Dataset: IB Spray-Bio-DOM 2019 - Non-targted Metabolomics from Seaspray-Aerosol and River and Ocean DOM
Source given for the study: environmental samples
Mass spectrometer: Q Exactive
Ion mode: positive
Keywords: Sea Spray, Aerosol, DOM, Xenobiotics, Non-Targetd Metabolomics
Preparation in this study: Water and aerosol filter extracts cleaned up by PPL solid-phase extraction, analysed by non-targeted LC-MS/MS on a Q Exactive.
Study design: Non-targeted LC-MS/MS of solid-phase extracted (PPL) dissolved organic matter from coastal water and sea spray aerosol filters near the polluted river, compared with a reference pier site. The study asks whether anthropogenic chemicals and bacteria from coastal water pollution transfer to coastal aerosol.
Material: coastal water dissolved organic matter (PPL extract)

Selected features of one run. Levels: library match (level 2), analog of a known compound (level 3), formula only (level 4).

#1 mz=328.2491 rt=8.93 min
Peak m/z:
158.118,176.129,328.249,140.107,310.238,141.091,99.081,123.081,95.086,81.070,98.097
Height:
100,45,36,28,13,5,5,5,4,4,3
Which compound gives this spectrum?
Level 3: C18H33NO4 | [M+H]+ | CC(C)CC1NC(=O)CCCCCCCC(C)OC(=O)CC1O or isomer.
Annotated peaks: 123.081 = C8H11O+ | 140.107 = C8H14NO+ (loss of C10H20O3) | 158.118 = C8H16NO2+ (loss of C10H18O2) | 176.129 = C8H18NO3+ (loss of C10H16O) | 310.238 = C18H32NO3+ (loss of H2O) | 328.249 = C18H34NO4+ (precursor)

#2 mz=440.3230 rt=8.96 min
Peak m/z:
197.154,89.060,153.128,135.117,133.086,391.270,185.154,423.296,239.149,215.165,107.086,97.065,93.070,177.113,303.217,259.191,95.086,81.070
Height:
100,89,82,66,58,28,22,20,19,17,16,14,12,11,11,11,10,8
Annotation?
Ion C21H46NO8+, likely [M+NH4]+ of C21H42O8; structure open.
Annotated peaks: 81.070 = C6H9+ | 89.060 = C4H9O2+ | 93.070 = C7H9+ | 95.086 = C7H11+ | 97.065 = C6H9O+ | 107.086 = C8H11+ | 135.117 = C10H15+ | 153.128 = C10H17O+ | 177.113 = C8H17O4+ | 185.154 = C11H21O2+ | 197.154 = C12H21O2+ | 215.165 = C12H23O3+ | 239.149 = C10H23O6+ | 391.270 = C20H39O7+ (loss of CH7NO) | 423.296 = C21H43O8+ (loss of NH3)

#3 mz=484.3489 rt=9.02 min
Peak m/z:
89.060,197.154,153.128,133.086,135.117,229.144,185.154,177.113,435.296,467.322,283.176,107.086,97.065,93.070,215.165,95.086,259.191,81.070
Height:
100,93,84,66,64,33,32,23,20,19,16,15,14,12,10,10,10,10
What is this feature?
Ion C23H50NO9+, likely [M+NH4]+ of C23H46O9; structure open.
Annotated peaks: 81.070 = C6H9+ | 89.060 = C4H9O2+ | 93.070 = C7H9+ | 95.086 = C7H11+ | 97.065 = C6H9O+ | 107.086 = C8H11+ | 135.117 = C10H15+ | 153.128 = C10H17O+ | 177.113 = C8H17O4+ | 185.154 = C11H21O2+ | 197.154 = C12H21O2+ | 215.165 = C12H23O3+ | 229.144 = C12H21O4+ | 259.191 = C14H27O4+ | 283.176 = C12H27O7+ | 435.296 = C22H43O8+ (loss of CH7NO) | 467.322 = C23H47O9+ (loss of NH3)

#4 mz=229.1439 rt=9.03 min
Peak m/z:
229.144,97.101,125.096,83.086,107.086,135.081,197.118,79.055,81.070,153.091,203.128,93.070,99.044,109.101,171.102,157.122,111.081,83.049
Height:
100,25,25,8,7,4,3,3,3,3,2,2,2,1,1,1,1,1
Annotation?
Ion formula C12H21O4+; adduct and structure open. Possibly formed in the source.
Annotated peaks: 79.055 = C6H7+ (loss of C6H14O4) | 81.070 = C6H9+ (loss of C6H12O4) | 83.086 = C6H11+ (loss of C6H10O4) | 93.070 = C7H9+ (loss of C5H12O4) | 97.101 = C7H13+ (loss of C5H8O4) | 99.044 = C5H7O2+ (loss of C7H14O2) | 107.086 = C8H11+ (loss of C4H10O4) | 109.101 = C8H13+ (loss of C4H8O4) | 125.096 = C8H13O+ (loss of C4H8O3) | 135.081 = C9H11O+ (loss of C3H10O3) | 153.091 = C9H13O2+ (loss of C3H8O2) | 171.102 = C9H15O3+ (loss of C3H6O) | 197.118 = C11H17O3+ (loss of CH4O) | 203.128 = C10H19O4+ (loss of C2H2) | 229.144 = C12H21O4+ (precursor)

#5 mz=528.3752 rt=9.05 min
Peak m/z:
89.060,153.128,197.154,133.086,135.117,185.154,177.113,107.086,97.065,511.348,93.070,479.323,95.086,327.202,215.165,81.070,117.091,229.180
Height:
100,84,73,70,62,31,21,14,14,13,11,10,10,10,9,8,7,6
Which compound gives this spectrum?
Ion C25H54NO10+, likely [M+NH4]+ of C25H50O10; structure open.
Annotated peaks: 81.070 = C6H9+ | 89.060 = C4H9O2+ | 93.070 = C7H9+ | 95.086 = C7H11+ | 97.065 = C6H9O+ | 107.086 = C8H11+ | 117.091 = C6H13O2+ | 135.117 = C10H15+ | 153.128 = C10H17O+ | 177.113 = C8H17O4+ | 185.154 = C11H21O2+ | 197.154 = C12H21O2+ | 215.165 = C12H23O3+ | 229.180 = C13H25O3+ | 327.202 = C14H31O8+ | 479.323 = C24H47O9+ (loss of CH7NO) | 511.348 = C25H51O10+ (loss of NH3)
Ranked candidates for C25H50O10 [M+NH4]+: COC(=O)CCCCCCCCCOCCOCCOCCOCCOCCOCCOCCO (in silico), p=0.12 | something else, p=0.88

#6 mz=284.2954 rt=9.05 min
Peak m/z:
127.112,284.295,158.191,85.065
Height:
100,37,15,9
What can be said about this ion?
Ion formula C18H38NO+; adduct and structure open.
Annotated peaks: 85.065 = C5H9O+ (loss of C13H29N) | 127.112 = C8H15O+ (loss of C10H23N) | 158.191 = C10H24N+ (loss of C8H14O) | 284.295 = C18H38NO+ (precursor)

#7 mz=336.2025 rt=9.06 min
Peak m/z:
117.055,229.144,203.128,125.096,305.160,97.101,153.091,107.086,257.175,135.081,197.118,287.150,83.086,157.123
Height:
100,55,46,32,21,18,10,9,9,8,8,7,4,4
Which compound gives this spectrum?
Ion formula C15H30NO7+; adduct and structure open.
Annotated peaks: 83.086 = C6H11+ | 97.101 = C7H13+ | 107.086 = C8H11+ | 117.055 = C5H9O3+ | 125.096 = C8H13O+ | 135.081 = C9H11O+ | 153.091 = C9H13O2+ (loss of C6H17NO5) | 203.128 = C10H19O4+ (loss of C5H11NO3) | 229.144 = C12H21O4+ (loss of C3H9NO3) | 257.175 = C14H25O4+ (loss of CH5NO3) | 287.150 = C14H23O6+ (loss of CH7NO) | 305.160 = C14H25O7+ (loss of CH5N)

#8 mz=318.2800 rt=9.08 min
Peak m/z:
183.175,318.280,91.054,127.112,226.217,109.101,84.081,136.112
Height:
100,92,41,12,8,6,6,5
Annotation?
Ion formula C21H36NO+; adduct and structure open.
Annotated peaks: 84.081 = C5H10N+ | 91.054 = C7H7+ | 109.101 = C8H13+ | 127.112 = C8H15O+ (loss of C13H21N) | 136.112 = C9H14N+ (loss of C12H22O) | 183.175 = C12H23O+ (loss of C9H13N) | 226.217 = C14H28NO+ (loss of C7H8) | 318.280 = C21H36NO+ (precursor)

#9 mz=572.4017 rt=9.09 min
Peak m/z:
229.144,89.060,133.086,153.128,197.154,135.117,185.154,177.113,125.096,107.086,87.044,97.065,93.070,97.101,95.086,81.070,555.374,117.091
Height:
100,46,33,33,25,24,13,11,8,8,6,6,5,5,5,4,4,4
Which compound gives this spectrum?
Ion C27H58NO11+, likely [M+NH4]+ of C27H54O11; structure open.
Annotated peaks: 87.044 = C4H7O2+ | 89.060 = C4H9O2+ | 93.070 = C7H9+ | 95.086 = C7H11+ | 97.065 = C6H9O+ | 97.101 = C7H13+ | 107.086 = C8H11+ | 125.096 = C8H13O+ | 135.117 = C10H15+ | 153.128 = C10H17O+ | 177.113 = C8H17O4+ | 185.154 = C11H21O2+ | 197.154 = C12H21O2+ | 229.144 = C12H21O4+

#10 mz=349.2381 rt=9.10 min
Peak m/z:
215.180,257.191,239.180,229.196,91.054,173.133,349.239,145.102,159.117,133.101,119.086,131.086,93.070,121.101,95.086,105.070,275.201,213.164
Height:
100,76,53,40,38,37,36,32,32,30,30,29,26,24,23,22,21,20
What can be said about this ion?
Ion formula C21H33O4+; adduct and structure open.
Annotated peaks: 91.054 = C7H7+ | 93.070 = C7H9+ | 95.086 = C7H11+ | 105.070 = C8H9+ | 119.086 = C9H11+ | 121.101 = C9H13+ | 131.086 = C10H11+ | 145.102 = C11H13+ | 159.117 = C12H15+ (loss of C9H18O4) | 173.133 = C13H17+ (loss of C8H16O4) | 213.164 = C16H21+ (loss of C5H12O4) | 215.180 = C16H23+ (loss of C5H10O4) | 229.196 = C17H25+ (loss of C4H8O4) | 239.180 = C18H23+ (loss of C3H10O4) | 257.191 = C18H25O+ (loss of C3H8O3) | 275.201 = C18H27O2+ (loss of C3H6O2) | 349.239 = C21H33O4+ (precursor)

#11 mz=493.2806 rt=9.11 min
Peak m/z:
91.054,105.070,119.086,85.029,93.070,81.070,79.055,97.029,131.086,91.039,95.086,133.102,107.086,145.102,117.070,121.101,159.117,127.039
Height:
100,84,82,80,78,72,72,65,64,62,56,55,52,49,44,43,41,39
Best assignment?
Ion formula C27H41O8+; adduct and structure open.
Annotated peaks: 79.055 = C6H7+ | 81.070 = C6H9+ | 85.029 = C4H5O2+ | 91.039 = C3H7O3+ | 91.054 = C7H7+ | 93.070 = C7H9+ | 95.086 = C7H11+ | 97.029 = C5H5O2+ | 105.070 = C8H9+ | 107.086 = C8H11+ | 117.070 = C9H9+ | 119.086 = C9H11+ | 121.101 = C9H13+ | 127.039 = C6H7O3+ | 131.086 = C10H11+ | 145.102 = C11H13+ | 159.117 = C12H15+

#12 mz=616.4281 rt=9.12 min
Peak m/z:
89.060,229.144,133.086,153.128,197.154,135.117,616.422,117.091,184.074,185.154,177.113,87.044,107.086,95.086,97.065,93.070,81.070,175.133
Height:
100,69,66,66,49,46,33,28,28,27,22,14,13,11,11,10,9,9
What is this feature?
Ion C29H62NO12+, likely [M+NH4]+ of C29H58O12; structure open.
Annotated peaks: 81.070 = C6H9+ | 87.044 = C4H7O2+ | 89.060 = C4H9O2+ | 93.070 = C7H9+ | 95.086 = C7H11+ | 97.065 = C6H9O+ | 107.086 = C8H11+ | 117.091 = C6H13O2+ | 135.117 = C10H15+ | 153.128 = C10H17O+ | 175.133 = C9H19O3+ | 177.113 = C8H17O4+ | 184.074 = C9H12O4+• | 185.154 = C11H21O2+ | 197.154 = C12H21O2+ | 229.144 = C12H21O4+ | 616.422 = C29H62NO12+ (precursor)

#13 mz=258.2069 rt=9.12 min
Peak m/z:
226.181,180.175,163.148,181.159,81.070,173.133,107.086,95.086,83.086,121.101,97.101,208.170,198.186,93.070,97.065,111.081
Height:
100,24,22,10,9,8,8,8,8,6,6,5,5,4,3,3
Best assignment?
Ion formula C14H28NO3+; adduct and structure open. Class: Fatty Acyls.
Annotated peaks: 81.070 = C6H9+ (loss of C8H19NO3) | 83.086 = C6H11+ (loss of C8H17NO3) | 95.086 = C7H11+ (loss of C7H17NO3) | 97.101 = C7H13+ (loss of C7H15NO3) | 107.086 = C8H11+ (loss of C6H17NO3) | 121.101 = C9H13+ (loss of C5H15NO3) | 163.148 = C12H19+ (loss of C2H9NO3) | 173.133 = C13H17+ (loss of CH11NO3) | 180.175 = C12H22N+ (loss of C2H6O3) | 181.159 = C12H21O+ (loss of C2H7NO2) | 198.186 = C12H24NO+ (loss of C2H4O2) | 208.170 = C13H22NO+ (loss of CH6O2) | 226.181 = C13H24NO2+ (loss of CH4O)

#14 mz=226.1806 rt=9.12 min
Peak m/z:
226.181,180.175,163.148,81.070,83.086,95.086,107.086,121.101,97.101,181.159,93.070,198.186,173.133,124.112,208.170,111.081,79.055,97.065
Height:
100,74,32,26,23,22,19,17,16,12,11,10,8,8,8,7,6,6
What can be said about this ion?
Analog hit: Brassylic acid | O=C(O)CCCCCCCCCCCC(=O)O | [M+H-H2O]+ | delta -0.9840 | +HN -O. Ion formula C13H24NO2+. Probably O replaced by NH (such as acid to amide); the site is not known. Treat the relationship as a lead only. Possibly an in-source product of 13.
Annotated peaks: 79.055 = C6H7+ (loss of C7H17NO2) | 81.070 = C6H9+ (loss of C7H15NO2) | 83.086 = C6H11+ (loss of C7H13NO2) | 93.070 = C7H9+ (loss of C6H15NO2) | 95.086 = C7H11+ (loss of C6H13NO2) | 97.065 = C6H9O+ (loss of C7H15NO) | 97.101 = C7H13+ (loss of C6H11NO2) | 107.086 = C8H11+ (loss of C5H13NO2) | 111.081 = C7H11O+ (loss of C6H13NO) | 121.101 = C9H13+ (loss of C4H11NO2) | 124.112 = C8H14N+ (loss of C5H10O2) | 163.148 = C12H19+ (loss of CH5NO2) | 173.133 = C13H17+ (loss of 2 H2O + NH3) | 180.175 = C12H22N+ (loss of CH2O2) | 181.159 = C12H21O+ (loss of CH3NO) | 208.170 = C13H22NO+ (loss of H2O) | 226.181 = C13H24NO2+ (precursor)

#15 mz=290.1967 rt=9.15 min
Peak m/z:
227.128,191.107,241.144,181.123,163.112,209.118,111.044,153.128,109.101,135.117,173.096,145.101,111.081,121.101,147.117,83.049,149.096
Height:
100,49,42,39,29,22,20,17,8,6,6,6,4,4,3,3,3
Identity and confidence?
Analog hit: 4-Oxododecanedioic acid | O=C(O)CCCCCCCC(=O)CCC(=O)O | [M+NH4]+ | delta +28.0313 | +C2H4. So [M+NH4]+ of C14H24O5. The formula is firmer than the structure.
Annotated peaks: 83.049 = C5H7O+ | 109.101 = C8H13+ (loss of C6H15NO5) | 111.044 = C6H7O2+ (loss of C8H21NO3) | 111.081 = C7H11O+ (loss of C7H17NO4) | 121.101 = C9H13+ (loss of C5H15NO5) | 135.117 = C10H15+ (loss of C4H13NO5) | 145.101 = C11H13+ (loss of C3H15NO5) | 147.117 = C11H15+ (loss of C3H13NO5) | 149.096 = C10H13O+ (loss of C4H15NO4) | 153.128 = C10H17O+ (loss of C4H11NO4) | 163.112 = C11H15O+ (loss of C3H13NO4) | 173.096 = C12H13O+ (loss of C2H15NO4) | 181.123 = C11H17O2+ (loss of C3H11NO3) | 191.107 = C12H15O2+ (loss of C2H13NO3) | 209.118 = C12H17O3+ (loss of C2H11NO2) | 227.128 = C12H19O4+ (loss of C2H9NO)

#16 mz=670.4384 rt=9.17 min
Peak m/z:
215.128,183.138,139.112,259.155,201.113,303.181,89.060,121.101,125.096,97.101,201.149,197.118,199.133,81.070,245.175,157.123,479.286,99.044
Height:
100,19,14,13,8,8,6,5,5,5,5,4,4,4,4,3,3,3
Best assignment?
Ion C32H64NO13+, likely [M+NH4]+ of C32H60O13; structure open.
Annotated peaks: 81.070 = C6H9+ | 89.060 = C4H9O2+ | 97.101 = C7H13+ | 121.101 = C9H13+ | 125.096 = C8H13O+ | 139.112 = C9H15O+ | 183.138 = C11H19O2+ | 197.118 = C11H17O3+ | 199.133 = C11H19O3+ | 201.113 = C10H17O4+ | 201.149 = C11H21O3+ | 215.128 = C11H19O4+ | 259.155 = C13H23O5+ | 303.181 = C15H27O6+

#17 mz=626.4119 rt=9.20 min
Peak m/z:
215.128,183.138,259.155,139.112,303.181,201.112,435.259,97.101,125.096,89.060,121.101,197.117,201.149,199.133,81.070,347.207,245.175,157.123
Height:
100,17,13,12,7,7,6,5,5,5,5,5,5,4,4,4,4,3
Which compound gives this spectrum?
Ion C30H60NO12+, likely [M+NH4]+ of C30H56O12; structure open.
Annotated peaks: 89.060 = C4H9O2+ | 97.101 = C7H13+ | 121.101 = C9H13+ | 125.096 = C8H13O+ | 139.112 = C9H15O+ | 183.138 = C11H19O2+ | 197.117 = C11H17O3+ | 199.133 = C11H19O3+ | 201.112 = C10H17O4+ | 201.149 = C11H21O3+ | 215.128 = C11H19O4+ | 259.155 = C13H23O5+ | 303.181 = C15H27O6+ | 435.259 = C21H39O9+ (loss of C9H21NO3)

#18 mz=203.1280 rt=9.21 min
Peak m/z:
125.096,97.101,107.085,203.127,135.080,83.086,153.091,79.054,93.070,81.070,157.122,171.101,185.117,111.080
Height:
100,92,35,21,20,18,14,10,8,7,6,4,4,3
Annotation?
Ion formula C10H19O4+; adduct and structure open. Possibly formed in the source.
Annotated peaks: 79.054 = C6H7+ (loss of C4H12O4) | 81.070 = C6H9+ (loss of C4H10O4) | 83.086 = C6H11+ (loss of C4H8O4) | 93.070 = C7H9+ (loss of C3H10O4) | 97.101 = C7H13+ (loss of C3H6O4) | 107.085 = C8H11+ (loss of C2H8O4) | 125.096 = C8H13O+ (loss of C2H6O3) | 135.080 = C9H11O+ (loss of CH8O3) | 153.091 = C9H13O2+ (loss of CH6O2) | 157.122 = C9H17O2+ (loss of CH2O2) | 203.127 = C10H19O4+ (precursor)

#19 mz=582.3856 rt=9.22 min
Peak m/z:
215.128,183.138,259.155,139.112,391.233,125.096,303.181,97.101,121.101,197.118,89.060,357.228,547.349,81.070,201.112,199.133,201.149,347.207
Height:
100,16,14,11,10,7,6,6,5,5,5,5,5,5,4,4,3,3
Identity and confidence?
Ion C28H56NO11+, likely [M+NH4]+ of C28H52O11; structure open.
Annotated peaks: 81.070 = C6H9+ | 89.060 = C4H9O2+ | 97.101 = C7H13+ | 121.101 = C9H13+ | 125.096 = C8H13O+ | 139.112 = C9H15O+ | 183.138 = C11H19O2+ | 197.118 = C11H17O3+ | 201.112 = C10H17O4+ | 215.128 = C11H19O4+ | 259.155 = C13H23O5+ | 303.181 = C15H27O6+ | 391.233 = C19H35O8+ (loss of C9H21NO3) | 547.349 = C28H51O10+ (loss of H2O + NH3)

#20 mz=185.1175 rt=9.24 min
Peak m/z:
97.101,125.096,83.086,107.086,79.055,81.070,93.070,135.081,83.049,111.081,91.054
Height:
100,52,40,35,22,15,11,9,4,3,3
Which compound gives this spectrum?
Ion formula C10H17O3+; adduct and structure open.
Annotated peaks: 79.055 = C6H7+ (loss of C4H10O3) | 81.070 = C6H9+ (loss of C4H8O3) | 83.049 = C5H7O+ (loss of C5H10O2) | 83.086 = C6H11+ (loss of C4H6O3) | 93.070 = C7H9+ (loss of C3H8O3) | 97.101 = C7H13+ (loss of C3H4O3) | 107.086 = C8H11+ (loss of C2H6O3) | 125.096 = C8H13O+ (loss of C2H4O2) | 135.081 = C9H11O+ (loss of CH6O2)

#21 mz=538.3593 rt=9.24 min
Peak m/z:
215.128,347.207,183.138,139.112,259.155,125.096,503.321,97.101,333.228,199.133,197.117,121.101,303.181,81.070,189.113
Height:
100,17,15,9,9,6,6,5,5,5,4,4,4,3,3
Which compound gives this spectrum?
Ion C26H52NO10+, likely [M+NH4]+ of C26H48O10; structure open.
Annotated peaks: 97.101 = C7H13+ | 125.096 = C8H13O+ | 139.112 = C9H15O+ | 183.138 = C11H19O2+ | 199.133 = C11H19O3+ | 215.128 = C11H19O4+ | 259.155 = C13H23O5+ | 333.228 = C17H33O6+ | 347.207 = C17H31O7+ (loss of C9H21NO3) | 503.321 = C26H47O9+ (loss of H2O + NH3)

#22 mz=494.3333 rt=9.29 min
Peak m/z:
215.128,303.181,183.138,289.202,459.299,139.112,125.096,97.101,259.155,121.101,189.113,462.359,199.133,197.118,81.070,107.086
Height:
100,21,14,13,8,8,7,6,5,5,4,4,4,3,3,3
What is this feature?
Ion C24H48NO9+, likely [M+NH4]+ of C24H44O9; structure open.
Annotated peaks: 97.101 = C7H13+ | 121.101 = C9H13+ | 125.096 = C8H13O+ | 139.112 = C9H15O+ | 183.138 = C11H19O2+ | 189.113 = C9H17O4+ | 215.128 = C11H19O4+ | 259.155 = C13H23O5+ | 289.202 = C15H29O5+ | 303.181 = C15H27O6+ (loss of C9H21NO3)

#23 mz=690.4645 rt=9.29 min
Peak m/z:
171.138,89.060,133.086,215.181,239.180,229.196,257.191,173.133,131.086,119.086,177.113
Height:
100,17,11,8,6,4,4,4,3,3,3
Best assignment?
Ion C32H68NO14+, likely [M+NH4]+ of C32H64O14; structure open. Class: Fatty Acyls.
Annotated peaks: 89.060 = C4H9O2+ | 171.138 = C10H19O2+ | 215.181 = C16H23+ | 229.196 = C17H25+ | 239.180 = C18H23+ | 257.191 = C18H25O+
Ranked candidates for C32H64O14 [M+NH4]+: CCCCCCCC(=O)OCCOCCOCCOCCOCCOCCOCCOCCOCCOCCOCCOCCO, p=0.07 | CCCCC(CC)C(=O)OCCOCCOCCOCCOCCOCCOCCOCCOCCOCCOCCOCCO, p=0.04 | something else, p=0.89

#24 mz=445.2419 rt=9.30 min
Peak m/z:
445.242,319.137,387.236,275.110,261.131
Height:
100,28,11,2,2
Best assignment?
Ion C20H38NaO9+, likely [M+Na]+ of C20H38O9; structure open. Class: Carboxylic acids and derivatives.
Annotated peaks: 261.131 = C10H22NaO6+ (loss of C10H16O3) | 275.110 = C10H20NaO7+ (loss of C10H18O2) | 319.137 = C12H24NaO8+ (loss of C8H14O) | 387.236 = C18H36NaO7+ (loss of C2H2O2) | 445.242 = C20H38NaO9+ (precursor)
Ranked candidates for C20H38O9 [M+Na]+: CCCCCCCC(=O)OCCOCCOCCOCCOCCOCC(=O)O, p=0.45 | CCCCC(CC)C(=O)OCCOCCOCCOCCOCCOCC(=O)O, p=0.26 | something else, p=0.29

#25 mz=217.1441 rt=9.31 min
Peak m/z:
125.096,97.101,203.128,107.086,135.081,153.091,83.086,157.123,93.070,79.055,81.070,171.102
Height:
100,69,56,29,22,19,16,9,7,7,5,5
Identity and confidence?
Ion C11H21O4+, likely [M+H]+ of C11H20O4; structure open. Class: Fatty Acyls.
Annotated peaks: 79.055 = C6H7+ (loss of C5H14O4) | 81.070 = C6H9+ (loss of C5H12O4) | 83.086 = C6H11+ (loss of C5H10O4) | 93.070 = C7H9+ (loss of C4H12O4) | 97.101 = C7H13+ (loss of C4H8O4) | 107.086 = C8H11+ (loss of C3H10O4) | 125.096 = C8H13O+ (loss of C3H8O3) | 135.081 = C9H11O+ (loss of C2H10O3) | 153.091 = C9H13O2+ (loss of C2H8O2) | 157.123 = C9H17O2+ (loss of C2H4O2) | 171.102 = C9H15O3+ (loss of C2H6O) | 203.128 = C10H19O4+ (loss of CH2)
Ranked candidates for C11H20O4 [M+H]+: Dimethyl azelate, COC(=O)CCCCCCCC(=O)OC, p=0.58 | 10-Methoxy-10-oxodecanoic acid, COC(=O)CCCCCCCCC(=O)O, p=0.04 | something else, p=0.38

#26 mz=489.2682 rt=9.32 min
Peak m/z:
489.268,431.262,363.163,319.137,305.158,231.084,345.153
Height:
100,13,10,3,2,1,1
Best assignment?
Ion C22H42NaO10+, likely [M+Na]+ of C22H42O10; structure open.
Annotated peaks: 231.084 = C8H16NaO6+ | 305.158 = C12H26NaO7+ (loss of C10H16O3) | 319.137 = C12H24NaO8+ (loss of C10H18O2) | 345.153 = C14H26NaO8+ (loss of C8H16O2) | 363.163 = C14H28NaO9+ (loss of C8H14O) | 431.262 = C20H40NaO8+ (loss of C2H2O2) | 489.268 = C22H42NaO10+ (precursor)
Ranked candidates for C22H42O10 [M+Na]+: CCCCCCCC(=O)OCCOCCOCCOCCOCCOCCOCC(=O)O, p=0.43 | CCCCC(CC)C(=O)OCCOCCOCCOCCOCCOCCOCC(=O)O, p=0.28 | something else, p=0.29

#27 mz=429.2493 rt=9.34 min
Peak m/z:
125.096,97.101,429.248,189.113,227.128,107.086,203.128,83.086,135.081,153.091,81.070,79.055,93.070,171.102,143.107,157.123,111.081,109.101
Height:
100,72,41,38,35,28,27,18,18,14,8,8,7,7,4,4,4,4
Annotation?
Ion formula C22H37O8+; adduct and structure open.
Annotated peaks: 79.055 = C6H7+ | 81.070 = C6H9+ | 83.086 = C6H11+ | 93.070 = C7H9+ | 97.101 = C7H13+ | 107.086 = C8H11+ | 125.096 = C8H13O+ | 135.081 = C9H11O+ | 143.107 = C8H15O2+ | 153.091 = C9H13O2+ | 157.123 = C9H17O2+ | 171.102 = C9H15O3+ | 189.113 = C9H17O4+ | 203.128 = C10H19O4+ | 227.128 = C12H19O4+ | 429.248 = C22H37O8+ (precursor)

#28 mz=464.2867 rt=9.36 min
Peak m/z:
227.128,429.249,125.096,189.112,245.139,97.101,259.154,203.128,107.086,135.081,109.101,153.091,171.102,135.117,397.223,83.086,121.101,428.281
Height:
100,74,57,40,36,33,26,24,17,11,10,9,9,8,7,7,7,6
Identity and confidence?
Ion C22H42NO9+, likely [M+NH4]+ of C22H38O9; structure open.
Annotated peaks: 83.086 = C6H11+ | 97.101 = C7H13+ | 107.086 = C8H11+ | 109.101 = C8H13+ | 121.101 = C9H13+ | 125.096 = C8H13O+ | 135.081 = C9H11O+ | 135.117 = C10H15+ | 153.091 = C9H13O2+ | 171.102 = C9H15O3+ | 189.112 = C9H17O4+ | 203.128 = C10H19O4+ | 227.128 = C12H19O4+ | 245.139 = C12H21O5+ | 259.154 = C13H23O5+ | 397.223 = C21H33O7+ (loss of CH9NO2) | 429.249 = C22H37O8+ (loss of H2O + NH3)
Ranked candidates for C22H38O9 [M+NH4]+: COC(=O)CCCCCCCC(=O)OCC(O)COC(=O)CCCCCCCC(=O)O (in silico), p=0.05 | COC(=O)CCCCCCCC(=O)OC(CO)COC(=O)CCCCCCCC(=O)O (in silico), p=0.04 | COC(=O)CCCCCCCC(=O)OCC(CO)OC(=O)CCCCCCCC(=O)O (in silico), p=0.04 | something else, p=0.87

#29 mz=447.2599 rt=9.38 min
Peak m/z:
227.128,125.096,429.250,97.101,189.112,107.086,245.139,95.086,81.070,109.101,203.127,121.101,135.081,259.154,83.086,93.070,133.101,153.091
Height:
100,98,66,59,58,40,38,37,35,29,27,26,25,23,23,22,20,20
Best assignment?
Ion C22H39O9+, likely [M+H]+ of C22H38O9; structure open.
Annotated peaks: 81.070 = C6H9+ | 83.086 = C6H11+ | 93.070 = C7H9+ | 95.086 = C7H11+ | 97.101 = C7H13+ | 107.086 = C8H11+ | 109.101 = C8H13+ | 121.101 = C9H13+ | 125.096 = C8H13O+ | 135.081 = C9H11O+ | 153.091 = C9H13O2+ | 189.112 = C9H17O4+ | 203.127 = C10H19O4+ | 227.128 = C12H19O4+ | 245.139 = C12H21O5+ | 259.154 = C13H23O5+ (loss of C9H16O4) | 429.250 = C22H37O8+ (loss of H2O)
